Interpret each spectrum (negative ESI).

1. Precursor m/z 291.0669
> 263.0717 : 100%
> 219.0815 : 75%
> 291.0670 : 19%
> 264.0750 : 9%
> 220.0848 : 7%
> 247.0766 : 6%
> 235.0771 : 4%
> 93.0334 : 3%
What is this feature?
The ion is C18H11O4-. CE 27.5.
Annotated peaks: 219.0815 C16H11O- (C2O3 lost); 247.0766 C17H11O2- (CO2 lost); 263.0717 C17H11O3- (CO lost); 291.0670 C18H11O4- precursor

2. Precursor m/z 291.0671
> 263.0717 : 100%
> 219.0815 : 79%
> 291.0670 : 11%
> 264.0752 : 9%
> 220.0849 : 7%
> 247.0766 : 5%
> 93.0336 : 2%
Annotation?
The ion is C18H11O4-. CE 27.5.
Annotated peaks: 219.0815 C16H11O- (C2O3 lost); 247.0766 C17H11O2- (CO2 lost); 263.0717 C17H11O3- (CO lost); 291.0670 C18H11O4- precursor

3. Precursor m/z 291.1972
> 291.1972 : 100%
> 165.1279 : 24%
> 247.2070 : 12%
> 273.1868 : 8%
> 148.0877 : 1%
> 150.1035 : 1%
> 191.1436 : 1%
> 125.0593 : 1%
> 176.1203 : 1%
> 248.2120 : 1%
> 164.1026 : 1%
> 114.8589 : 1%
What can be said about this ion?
Putatively FA 18:4+1O (C18H28O3, [M-H]-): CCC=CCC1C(=O)C=CC1CCCCCCCC(=O)O. Compound class: Fatty Acyls. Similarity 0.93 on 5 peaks. CE 27.5.
Annotated peaks: 165.1279 C11H17O- (C7H10O2 lost); 191.1436 C13H19O- (piece *CCCC1C=CC(=O)C1CC=CCC); 247.2070 C17H27O- (CO2 lost); 273.1868 C18H25O2- (H2O lost); 291.1972 C18H27O3- precursor

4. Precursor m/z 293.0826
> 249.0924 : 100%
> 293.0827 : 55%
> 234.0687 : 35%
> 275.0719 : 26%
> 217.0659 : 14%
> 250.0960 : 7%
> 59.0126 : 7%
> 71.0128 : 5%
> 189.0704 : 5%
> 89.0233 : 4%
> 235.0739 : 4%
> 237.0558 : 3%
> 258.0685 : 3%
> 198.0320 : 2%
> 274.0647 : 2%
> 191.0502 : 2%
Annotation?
Tentative composition C18H13O4-. CE 27.5.
Annotated peaks: 217.0659 C16H9O- (C2H4O3 lost); 234.0687 C16H10O2-•; 249.0924 C17H13O2- (CO2 lost); 275.0719 C18H11O3- (H2O lost); 293.0827 C18H13O4- precursor

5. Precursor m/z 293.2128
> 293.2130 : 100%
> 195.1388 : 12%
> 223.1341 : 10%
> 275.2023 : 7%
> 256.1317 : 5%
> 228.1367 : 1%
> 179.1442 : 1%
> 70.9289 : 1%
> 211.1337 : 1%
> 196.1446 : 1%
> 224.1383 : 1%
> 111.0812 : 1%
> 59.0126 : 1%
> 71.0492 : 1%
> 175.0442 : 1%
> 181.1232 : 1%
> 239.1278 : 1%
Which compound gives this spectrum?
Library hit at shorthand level: FA 18:3;O | C18H30O3 | [M-H]-. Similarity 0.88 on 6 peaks. CE 27.5.
Annotated peaks: 179.1442 C12H19O- (C6H10O2 lost); 195.1388 C12H19O2- (C6H10O lost); 223.1341 C13H19O3- (C5H10 lost); 275.2023 C18H27O2- (H2O lost); 293.2130 C18H29O3- precursor

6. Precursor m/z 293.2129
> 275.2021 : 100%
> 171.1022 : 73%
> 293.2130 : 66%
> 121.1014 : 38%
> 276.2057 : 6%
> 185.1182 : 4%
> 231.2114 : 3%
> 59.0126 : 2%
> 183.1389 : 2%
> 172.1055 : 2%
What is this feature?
Lipid FA 18:3;O (C18H30O3, [M-H]-), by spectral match. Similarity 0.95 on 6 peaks. CE 27.5.
Annotated peaks: 171.1022 C9H15O3- (C9H14 lost); 185.1182 C10H17O3- (C8H12 lost); 275.2021 C18H27O2- (H2O lost); 293.2130 C18H29O3- precursor

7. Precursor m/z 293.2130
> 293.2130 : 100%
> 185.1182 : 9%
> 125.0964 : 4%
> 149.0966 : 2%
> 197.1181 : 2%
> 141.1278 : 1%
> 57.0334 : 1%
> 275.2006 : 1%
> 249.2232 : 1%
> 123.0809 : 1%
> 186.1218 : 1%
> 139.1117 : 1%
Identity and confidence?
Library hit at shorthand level: FA 18:3;O | C18H30O3 | [M-H]-. Belongs to fatty acid. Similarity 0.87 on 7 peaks. CE 27.5.
Annotated peaks: 149.0966 C10H13O- (C8H16O2 lost); 185.1182 C10H17O3- (C8H12 lost); 197.1181 C11H17O3- (C7H12 lost); 249.2232 C17H29O- (CO2 lost); 293.2130 C18H29O3- precursor

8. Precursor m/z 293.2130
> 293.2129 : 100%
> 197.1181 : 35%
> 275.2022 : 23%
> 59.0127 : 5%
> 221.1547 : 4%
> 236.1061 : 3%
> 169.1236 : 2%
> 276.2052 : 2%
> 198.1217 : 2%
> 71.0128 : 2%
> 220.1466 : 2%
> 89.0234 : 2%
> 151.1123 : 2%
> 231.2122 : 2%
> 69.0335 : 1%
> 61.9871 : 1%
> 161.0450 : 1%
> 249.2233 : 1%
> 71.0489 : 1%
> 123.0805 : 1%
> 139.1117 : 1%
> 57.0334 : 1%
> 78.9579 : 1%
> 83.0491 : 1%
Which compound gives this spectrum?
The ion is C18H29O3-. Likely class: Fatty Acyls. CE 27.5.
Annotated peaks: 151.1123 C10H15O- (C8H14O2 lost); 169.1236 C10H17O2- (C8H12O lost); 197.1181 C11H17O3- (C7H12 lost); 221.1547 C14H21O2- (C4H8O lost); 231.2122 C17H27- (CH2O3 lost); 275.2022 C18H27O2- (H2O lost); 293.2129 C18H29O3- precursor

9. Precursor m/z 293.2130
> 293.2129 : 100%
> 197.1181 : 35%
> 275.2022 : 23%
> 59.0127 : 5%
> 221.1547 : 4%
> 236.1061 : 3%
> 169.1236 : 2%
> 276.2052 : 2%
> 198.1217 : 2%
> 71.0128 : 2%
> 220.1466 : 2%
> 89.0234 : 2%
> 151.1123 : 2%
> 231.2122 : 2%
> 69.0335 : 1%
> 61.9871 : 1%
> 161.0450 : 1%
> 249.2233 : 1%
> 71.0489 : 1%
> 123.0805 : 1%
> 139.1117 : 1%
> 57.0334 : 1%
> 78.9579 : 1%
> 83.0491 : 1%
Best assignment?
The ion is C18H29O3-. Likely class: Fatty Acyls. CE 27.5.
Annotated peaks: 151.1123 C10H15O- (C8H14O2 lost); 169.1236 C10H17O2- (C8H12O lost); 197.1181 C11H17O3- (C7H12 lost); 221.1547 C14H21O2- (C4H8O lost); 231.2122 C17H27- (CH2O3 lost); 275.2022 C18H27O2- (H2O lost); 293.2129 C18H29O3- precursor

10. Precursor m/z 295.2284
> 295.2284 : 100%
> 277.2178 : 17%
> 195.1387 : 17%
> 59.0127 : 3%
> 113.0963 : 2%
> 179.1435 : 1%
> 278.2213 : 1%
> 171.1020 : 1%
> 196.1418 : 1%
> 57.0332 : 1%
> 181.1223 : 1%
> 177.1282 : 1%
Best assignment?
The ion is C18H31O3-. Likely class: Fatty Acyls. CE 27.5.
Annotated peaks: 195.1387 C12H19O2- (C6H12O lost); 277.2178 C18H29O2- (H2O lost); 295.2284 C18H31O3- precursor

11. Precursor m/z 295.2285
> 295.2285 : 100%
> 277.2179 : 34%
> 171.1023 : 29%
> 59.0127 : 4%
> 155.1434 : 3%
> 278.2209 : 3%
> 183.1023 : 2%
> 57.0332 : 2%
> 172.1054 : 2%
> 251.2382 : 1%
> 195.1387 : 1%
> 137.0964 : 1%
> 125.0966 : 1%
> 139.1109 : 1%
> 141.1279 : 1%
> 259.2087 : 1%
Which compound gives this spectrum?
Lipid FA 18:2;O (C18H32O3, [M-H]-), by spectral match. The places of the oxygens and of any double bond are not determined. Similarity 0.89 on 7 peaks. CE 27.5.
Annotated peaks: 125.0966 C8H13O- (C10H18O2 lost); 171.1023 C9H15O3- (C9H16 lost); 251.2382 C17H31O- (CO2 lost); 277.2179 C18H29O2- (H2O lost); 295.2285 C18H31O3- precursor

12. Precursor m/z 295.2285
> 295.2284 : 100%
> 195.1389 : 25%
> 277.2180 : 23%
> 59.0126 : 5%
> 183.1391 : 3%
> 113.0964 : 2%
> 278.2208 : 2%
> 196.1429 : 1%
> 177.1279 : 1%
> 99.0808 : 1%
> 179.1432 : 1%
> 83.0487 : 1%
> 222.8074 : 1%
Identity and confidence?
The ion is C18H31O3-. CE 27.5.
Annotated peaks: 183.1391 C11H19O2- (C7H12O lost); 195.1389 C12H19O2- (C6H12O lost); 277.2180 C18H29O2- (H2O lost); 295.2284 C18H31O3- precursor

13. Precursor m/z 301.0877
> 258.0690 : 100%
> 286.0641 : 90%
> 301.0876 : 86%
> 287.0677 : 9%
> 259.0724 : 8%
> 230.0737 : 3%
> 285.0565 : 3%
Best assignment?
Likely formula C20H14O3 ([M-H]-, ion C20H13O3-). CE 27.5.
Annotated peaks: 258.0690 C18H10O2-•; 286.0641 C19H10O3-•; 301.0876 C20H13O3- precursor
Candidates for C20H14O3 [M-H]-, with the chance of each: 2-(4-methoxynaphthalen-1-yl)indene-1,3-dione, COc1ccc(C2C(=O)c3ccccc3C2=O)c2ccccc12 0.30; 4-(4-hydroxyphenyl)-2-methoxyphenalen-1-one, COC1=Cc2c(-c3ccc(O)cc3)ccc3cccc(c23)C1=O 0.09; COC1=Cc2cccc3ccc(-c4ccc(O)cc4)c(c23)C1=O 0.05; other 0.56

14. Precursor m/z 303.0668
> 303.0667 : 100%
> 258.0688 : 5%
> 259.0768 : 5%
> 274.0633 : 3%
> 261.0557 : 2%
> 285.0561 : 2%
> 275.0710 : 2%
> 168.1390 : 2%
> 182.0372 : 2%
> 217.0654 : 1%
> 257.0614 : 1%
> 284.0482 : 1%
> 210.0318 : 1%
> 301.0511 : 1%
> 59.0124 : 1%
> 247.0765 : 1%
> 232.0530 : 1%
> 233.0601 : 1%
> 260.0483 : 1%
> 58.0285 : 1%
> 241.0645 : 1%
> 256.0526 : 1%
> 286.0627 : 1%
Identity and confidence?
The ion is C19H11O4-. CE 27.5.
Annotated peaks: 247.0765 C17H11O2- (C2O2 lost); 258.0688 C18H10O2-•; 259.0768 C18H11O2- (CO2 lost); 261.0557 C17H9O3- (C2H2O lost); 274.0633 C18H10O3-•; 303.0667 C19H11O4- precursor

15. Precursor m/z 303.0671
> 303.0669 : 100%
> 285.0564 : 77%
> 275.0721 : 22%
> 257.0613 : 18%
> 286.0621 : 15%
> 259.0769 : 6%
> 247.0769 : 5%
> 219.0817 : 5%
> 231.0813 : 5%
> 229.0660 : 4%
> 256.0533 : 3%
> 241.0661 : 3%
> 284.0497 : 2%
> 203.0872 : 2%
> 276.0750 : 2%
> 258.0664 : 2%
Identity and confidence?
The ion is C19H11O4-. CE 27.5.
Annotated peaks: 219.0817 C16H11O- (C3O3 lost); 229.0660 C17H9O- (C2H2O3 lost); 231.0813 C17H11O- (C2O3 lost); 247.0769 C17H11O2- (C2O2 lost); 259.0769 C18H11O2- (CO2 lost); 275.0721 C18H11O3- (CO lost); 303.0669 C19H11O4- precursor

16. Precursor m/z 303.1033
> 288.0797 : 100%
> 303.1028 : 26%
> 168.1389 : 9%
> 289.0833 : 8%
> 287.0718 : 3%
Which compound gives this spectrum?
The ion is C20H15O3-. CE 27.5.
Annotated peaks: 288.0797 C19H12O3-•; 303.1028 C20H15O3- precursor

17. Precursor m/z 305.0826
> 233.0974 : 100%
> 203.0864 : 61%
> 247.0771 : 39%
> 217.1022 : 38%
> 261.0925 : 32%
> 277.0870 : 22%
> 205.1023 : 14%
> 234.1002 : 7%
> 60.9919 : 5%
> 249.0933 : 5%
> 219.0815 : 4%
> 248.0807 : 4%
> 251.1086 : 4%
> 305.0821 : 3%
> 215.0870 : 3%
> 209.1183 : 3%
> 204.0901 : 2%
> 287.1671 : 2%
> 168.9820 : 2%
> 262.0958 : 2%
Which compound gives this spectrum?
The ion is C19H13O4-. CE 27.5.
Annotated peaks: 203.0864 C16H11- (C3H2O4 lost); 205.1023 C16H13- (C3O4 lost); 217.1022 C17H13- (C2O4 lost); 233.0974 C17H13O- (C2O3 lost); 247.0771 C17H11O2- (C2H2O2 lost); 249.0933 C17H13O2- (C2O2 lost); 261.0925 C18H13O2- (CO2 lost); 277.0870 C18H13O3- (CO lost); 305.0821 C19H13O4- precursor

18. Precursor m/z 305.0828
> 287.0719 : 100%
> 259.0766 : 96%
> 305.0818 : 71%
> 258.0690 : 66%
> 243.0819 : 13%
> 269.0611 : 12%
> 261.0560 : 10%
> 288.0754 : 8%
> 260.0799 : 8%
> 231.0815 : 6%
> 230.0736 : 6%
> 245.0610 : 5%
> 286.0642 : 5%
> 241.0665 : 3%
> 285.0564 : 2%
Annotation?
Tentative composition C19H13O4-. CE 27.5.
Annotated peaks: 231.0815 C17H11O- (C2H2O3 lost); 243.0819 C18H11O- (CH2O3 lost); 245.0610 C17H9O2- (C2H4O2 lost); 258.0690 C18H10O2-•; 259.0766 C18H11O2- (CH2O2 lost); 261.0560 C17H9O3- (C2H4O lost); 287.0719 C19H11O3- (H2O lost); 305.0818 C19H13O4- precursor

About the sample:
Species named by the depositors: Musa balbisiana
Instrument: Q Exactive
Dataset: Reference metabolome of Musa balbisiana, several tissues, redundant spectra removed
